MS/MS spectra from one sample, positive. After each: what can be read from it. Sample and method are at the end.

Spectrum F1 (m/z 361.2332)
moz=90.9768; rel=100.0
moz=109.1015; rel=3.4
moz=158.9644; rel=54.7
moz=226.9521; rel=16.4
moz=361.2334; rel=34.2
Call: Not annotated. Elutes at 5.0 min.

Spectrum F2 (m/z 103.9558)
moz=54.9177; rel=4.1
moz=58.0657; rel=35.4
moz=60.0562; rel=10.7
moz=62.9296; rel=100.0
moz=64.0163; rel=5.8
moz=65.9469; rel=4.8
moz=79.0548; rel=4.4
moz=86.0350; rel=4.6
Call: Unassigned. Elutes at 5.1 min.

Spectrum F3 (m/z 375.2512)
moz=285.1852; rel=0.5
moz=315.2300; rel=12.7; label=C19H32NaO2+
moz=316.2334; rel=3.4
moz=357.2400; rel=1.0; label=C21H34NaO3+
moz=375.2512; rel=100.0; label=C21H36NaO4+ (precursor)
Call: Likely formula C21H36O4 ([M+Na]+, ion C21H36NaO4+). Estimated probability 0.93. Elutes at 5.1 min.

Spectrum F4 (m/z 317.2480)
moz=67.0547; rel=33.5; label=C5H7+
moz=79.0545; rel=24.6; label=C6H7+
moz=81.0338; rel=100.0; label=C5H5O+
moz=81.0702; rel=38.6; label=C6H9+
moz=83.0858; rel=28.4; label=C6H11+
moz=91.0544; rel=24.7; label=C7H7+
moz=93.0701; rel=31.2; label=C7H9+
moz=95.0494; rel=28.4; label=C6H7O+
moz=193.1229; rel=25.8; label=C12H17O2+
moz=317.2481; rel=70.1; label=C21H33O2+ (precursor)
Call: Composition C21H33O2+; not identified further. Estimated probability 0.96. Elutes at 5.3 min.

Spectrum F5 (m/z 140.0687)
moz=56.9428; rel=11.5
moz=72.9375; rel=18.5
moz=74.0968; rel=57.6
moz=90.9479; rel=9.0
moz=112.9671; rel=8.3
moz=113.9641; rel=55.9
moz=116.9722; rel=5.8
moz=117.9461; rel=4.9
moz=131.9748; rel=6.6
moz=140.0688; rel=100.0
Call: Not annotated. Elutes at 5.3 min.

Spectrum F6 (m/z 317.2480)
moz=67.0547; rel=34.8; label=C5H7+
moz=71.0860; rel=65.6; label=C5H11+
moz=79.0546; rel=26.9; label=C6H7+
moz=81.0338; rel=100.0; label=C5H5O+
moz=81.0701; rel=42.0; label=C6H9+
moz=83.0858; rel=24.2; label=C6H11+
moz=93.0701; rel=26.6; label=C7H9+
moz=95.0857; rel=28.8; label=C7H11+
moz=99.0807; rel=43.4; label=C6H11O+
moz=317.2479; rel=80.0; label=C21H33O2+ (precursor)
Call: Composition C21H33O2+; not identified further. Estimated probability 0.99. Elutes at 5.6 min.
Possible structures for C21H32O2 [M+H]+ (probability): CCCCCC(=O)C=CC=CCCCCCCCc1ccco1 (in silico) (11%); not listed (89%)

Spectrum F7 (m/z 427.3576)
moz=81.0702; rel=17.4; label=C6H9+
moz=95.0858; rel=17.3; label=C7H11+
moz=109.1015; rel=17.0; label=C8H13+
moz=121.1017; rel=13.0; label=C9H13+
moz=133.1017; rel=13.9; label=C10H13+
moz=147.1175; rel=14.1; label=C11H15+
moz=149.0965; rel=100.0; label=C10H13O+
moz=175.1484; rel=13.5; label=C13H19+
moz=189.1645; rel=18.8; label=C14H21+
moz=205.1592; rel=15.2; label=C14H21O+
Call: Composition C29H47O2+; not identified further. Class: Prenol lipids. Estimated probability 0.99. Elutes at 5.7 min.

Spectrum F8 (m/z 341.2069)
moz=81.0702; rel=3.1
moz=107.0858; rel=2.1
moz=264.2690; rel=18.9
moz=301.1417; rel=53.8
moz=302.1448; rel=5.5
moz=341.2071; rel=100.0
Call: Not annotated. Elutes at 5.8 min.

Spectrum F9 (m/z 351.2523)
moz=67.0547; rel=80.3; label=C5H7+
moz=79.0546; rel=42.4; label=C6H7+
moz=81.0702; rel=81.8; label=C6H9+
moz=93.0701; rel=63.6; label=C7H9+
moz=95.0857; rel=55.8; label=C7H11+
moz=107.0858; rel=36.6; label=C8H11+
moz=109.1016; rel=22.5; label=C8H13+
moz=121.1017; rel=32.3; label=C9H13+
moz=334.3116; rel=23.3
moz=351.2513; rel=100.0; label=C21H35O4+ (precursor)
Call: [M+H]+ of C21H34O4. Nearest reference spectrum 10-Gingerol, CCCCCCCCCC(O)CC(=O)CCc1ccc(O)c(OC)c1; the fit is partial, so an isomer is as likely. The spectrum does not place double bonds or branches. (Phenols). Elutes at 5.8 min.

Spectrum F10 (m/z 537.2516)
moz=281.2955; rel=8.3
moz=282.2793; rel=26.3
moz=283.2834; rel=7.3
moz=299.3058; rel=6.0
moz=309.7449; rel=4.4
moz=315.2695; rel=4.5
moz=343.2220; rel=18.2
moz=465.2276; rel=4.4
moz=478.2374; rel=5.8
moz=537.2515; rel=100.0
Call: No confident match or formula. Elutes at 6.1 min.

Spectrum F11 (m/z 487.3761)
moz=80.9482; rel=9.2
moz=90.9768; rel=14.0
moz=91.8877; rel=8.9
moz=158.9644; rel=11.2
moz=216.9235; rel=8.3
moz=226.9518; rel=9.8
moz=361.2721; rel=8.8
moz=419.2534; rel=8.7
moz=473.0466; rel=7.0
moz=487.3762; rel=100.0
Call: No confident match or formula. Elutes at 6.2 min.

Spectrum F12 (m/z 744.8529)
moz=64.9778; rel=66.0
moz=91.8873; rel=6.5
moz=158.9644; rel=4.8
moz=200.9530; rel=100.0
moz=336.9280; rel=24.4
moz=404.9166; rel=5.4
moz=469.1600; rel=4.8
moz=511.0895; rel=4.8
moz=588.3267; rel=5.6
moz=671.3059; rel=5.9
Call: Unassigned. Elutes at 6.3 min.

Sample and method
MS platform: maXis II
Run type: standard
Title: Foodomics - Workshop Dataset
Accession: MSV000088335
